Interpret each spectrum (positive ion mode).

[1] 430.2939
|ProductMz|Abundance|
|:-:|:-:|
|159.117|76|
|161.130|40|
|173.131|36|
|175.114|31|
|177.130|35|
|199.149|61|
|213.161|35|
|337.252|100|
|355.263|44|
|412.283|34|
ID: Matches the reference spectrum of glycohyocholic acid. Formula C26H43NO6, ion [M+H-2H2O]+, structure CC(CCC(=O)NCC(=O)O)C1CCC2C3C(O)C(O)C4CC(O)CCC4(C)C3CCC12C. tR 281 s.
Annotated peaks: 412.283 = C26H38NO3+ | 355.263 = C24H35O2+ | 337.252 = C24H33O+ | 213.161 = C16H21+ | 199.149 = C15H19+ | 173.131 = C13H17+ | 159.117 = C12H15+

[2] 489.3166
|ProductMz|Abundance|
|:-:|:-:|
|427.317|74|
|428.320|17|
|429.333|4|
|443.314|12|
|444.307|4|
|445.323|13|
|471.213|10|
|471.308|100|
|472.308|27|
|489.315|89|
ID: Ion C27H46NaO6+, likely [M+Na]+ of C27H46O6; structure open. Likely class: Steroids and steroid derivatives. This ion alone may not settle the call. tR 313 s.
Annotated peaks: 489.315 = C27H46NaO6+ (precursor) | 471.308 = C27H44NaO5+ | 443.314 = C26H44NaO4+ | 427.317 = C26H44NaO3+

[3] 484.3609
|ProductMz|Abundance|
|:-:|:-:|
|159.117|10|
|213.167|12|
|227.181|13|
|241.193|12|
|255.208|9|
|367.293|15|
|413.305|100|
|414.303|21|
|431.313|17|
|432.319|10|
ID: Composition C27H50NO6+; not identified further. Likely class: Steroids and steroid derivatives. tR 315 s.
Annotated peaks: 431.313 = C27H43O4+ | 414.303 = C26H40NO3+ | 413.305 = C27H41O3+ | 241.193 = C18H25+ | 227.181 = C17H23+ | 159.117 = C12H15+

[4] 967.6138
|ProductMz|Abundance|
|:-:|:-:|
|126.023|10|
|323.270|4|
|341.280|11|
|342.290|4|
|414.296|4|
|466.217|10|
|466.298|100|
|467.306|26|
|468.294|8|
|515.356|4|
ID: Composition C52H91N2O10S2+; not identified further. tR 322 s.
Annotated peaks: 126.023 = C2H8NO3S+

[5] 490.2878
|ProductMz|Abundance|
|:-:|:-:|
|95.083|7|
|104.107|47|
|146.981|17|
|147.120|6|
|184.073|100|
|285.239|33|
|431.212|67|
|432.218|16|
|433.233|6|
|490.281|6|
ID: Composition C22H46NNaO7P+; not identified further. Likely class: Glycerophospholipids. tR 326 s.
Annotated peaks: 433.233 = C19H39NaO7P+ | 431.212 = C19H37NaO7P+ | 104.107 = C5H14NO+

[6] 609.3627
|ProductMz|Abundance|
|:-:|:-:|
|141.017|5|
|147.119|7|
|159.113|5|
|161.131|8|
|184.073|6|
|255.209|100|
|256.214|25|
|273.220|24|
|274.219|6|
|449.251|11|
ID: Ion C33H53O10+, likely [M+H]+ of C33H52O10; structure open. Likely class: Steroids and steroid derivatives. tR 330 s.
Annotated peaks: 449.251 = C25H37O7+ | 273.220 = C19H29O+ | 255.209 = C19H27+ | 161.131 = C12H17+ | 141.017 = C6H5O4+

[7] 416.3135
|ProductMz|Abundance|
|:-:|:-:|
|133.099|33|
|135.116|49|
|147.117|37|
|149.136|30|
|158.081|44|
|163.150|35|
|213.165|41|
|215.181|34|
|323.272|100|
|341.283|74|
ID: Composition C26H42NO3+; not identified further. Likely class: Steroids and steroid derivatives. tR 344 s.
Annotated peaks: 341.283 = C24H37O+ | 323.272 = C24H35+ | 215.181 = C16H23+ | 213.165 = C16H21+ | 158.081 = C7H12NO3+ | 147.117 = C11H15+ | 135.116 = C10H15+ | 133.099 = C10H13+

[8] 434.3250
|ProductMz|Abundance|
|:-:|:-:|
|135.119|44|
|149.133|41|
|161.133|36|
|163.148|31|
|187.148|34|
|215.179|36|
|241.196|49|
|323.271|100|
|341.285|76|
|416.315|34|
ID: Tentative: Glycolithocholic acid (C26H43NO4, [M+H]+), CC(CCC(=O)NCC(=O)O)C1CCC2C3CCC4CC(O)CCC4(C)C3CCC12C, or a close isomer. tR 346 s.
Annotated peaks: 416.315 = C26H42NO3+ | 341.285 = C24H37O+ | 323.271 = C24H35+ | 241.196 = C18H25+ | 215.179 = C16H23+ | 187.148 = C14H19+ | 163.148 = C12H19+ | 161.133 = C12H17+ | 149.133 = C11H17+

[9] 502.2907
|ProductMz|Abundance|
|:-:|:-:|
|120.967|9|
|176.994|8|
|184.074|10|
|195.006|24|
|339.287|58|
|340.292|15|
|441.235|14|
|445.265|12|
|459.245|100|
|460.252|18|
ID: [M+Na]+ of C23H46NO7P. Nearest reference: LPE 18:1; the fit is partial. Class: lysophosphatidylethanolamine. tR 362 s.
Annotated peaks: 459.245 = C21H41NaO7P+ | 441.235 = C21H39NaO6P+ | 120.967 = C2H2O4P+

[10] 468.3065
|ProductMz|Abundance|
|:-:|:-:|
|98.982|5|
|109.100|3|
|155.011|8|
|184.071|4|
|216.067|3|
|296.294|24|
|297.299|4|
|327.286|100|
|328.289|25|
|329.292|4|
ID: Lipid: LPE 17:0 (C22H46NO7P, [M+H]+). tR 367 s.
Annotated peaks: 327.286 = C20H39O3+ | 296.294 = C19H38NO+ | 98.982 = H4O4P+

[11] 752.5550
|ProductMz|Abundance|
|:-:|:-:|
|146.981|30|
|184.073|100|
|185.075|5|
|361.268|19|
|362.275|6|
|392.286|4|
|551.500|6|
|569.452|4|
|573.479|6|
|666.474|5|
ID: Composition C43H79NO7P+; not identified further. Likely class: Glycerophospholipids. tR 525 s.
Annotated peaks: 184.073 = C5H15NO4P+

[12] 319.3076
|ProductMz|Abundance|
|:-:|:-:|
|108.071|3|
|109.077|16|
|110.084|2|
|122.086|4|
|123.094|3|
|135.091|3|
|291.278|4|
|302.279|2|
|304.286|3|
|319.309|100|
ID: Composition C21H39N2+; not identified further. tR 526 s.
Annotated peaks: 319.309 = C21H39N2+ (precursor) | 291.278 = C19H35N2+ | 135.091 = C8H11N2+ | 109.077 = C6H9N2+

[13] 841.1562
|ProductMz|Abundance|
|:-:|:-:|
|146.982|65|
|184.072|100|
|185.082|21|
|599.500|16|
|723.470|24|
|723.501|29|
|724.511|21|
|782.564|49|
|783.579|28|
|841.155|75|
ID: Unassigned. tR 557 s.

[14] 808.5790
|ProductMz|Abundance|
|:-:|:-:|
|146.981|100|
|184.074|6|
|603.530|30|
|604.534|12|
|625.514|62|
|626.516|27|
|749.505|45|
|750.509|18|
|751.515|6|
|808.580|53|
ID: Level 3: C44H84NO8P | [M+Na]+ | PC 36:2 or isomer. Only the total of carbons and double bonds is known. Compound class: phosphatidylcholine. tR 625 s.
Annotated peaks: 808.580 = C44H84NNaO8P+ (precursor) | 749.505 = C41H75NaO8P+

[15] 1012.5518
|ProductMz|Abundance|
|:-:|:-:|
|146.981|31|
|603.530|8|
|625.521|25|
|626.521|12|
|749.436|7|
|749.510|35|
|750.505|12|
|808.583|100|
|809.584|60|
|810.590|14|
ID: No annotation. tR 633 s.

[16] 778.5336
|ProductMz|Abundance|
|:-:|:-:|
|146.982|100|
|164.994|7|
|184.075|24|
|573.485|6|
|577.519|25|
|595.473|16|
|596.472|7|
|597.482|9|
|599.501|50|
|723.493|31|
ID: Level 4: C42H78NO8P | [M+Na]+. tR 639 s.
Annotated peaks: 596.472 = C33H68NNaO4P+ | 184.075 = C12H10NO+

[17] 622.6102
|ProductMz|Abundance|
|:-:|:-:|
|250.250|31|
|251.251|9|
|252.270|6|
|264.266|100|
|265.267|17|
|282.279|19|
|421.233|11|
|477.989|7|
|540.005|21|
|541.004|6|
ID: [M+H]+ of Cer 40:1;O2, C40H79NO3 (rule-based lipid annotation). tR 698 s.
Annotated peaks: 282.279 = C18H36NO+ | 264.266 = C18H34N+ | 252.270 = C17H34N+ | 250.250 = C17H32N+

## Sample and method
Source given for the study: animalia
Instrument: maXis
Preparation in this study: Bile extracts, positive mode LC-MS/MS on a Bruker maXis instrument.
Method: positive mode LC-MS/MS, maXis
Material: bile
Title: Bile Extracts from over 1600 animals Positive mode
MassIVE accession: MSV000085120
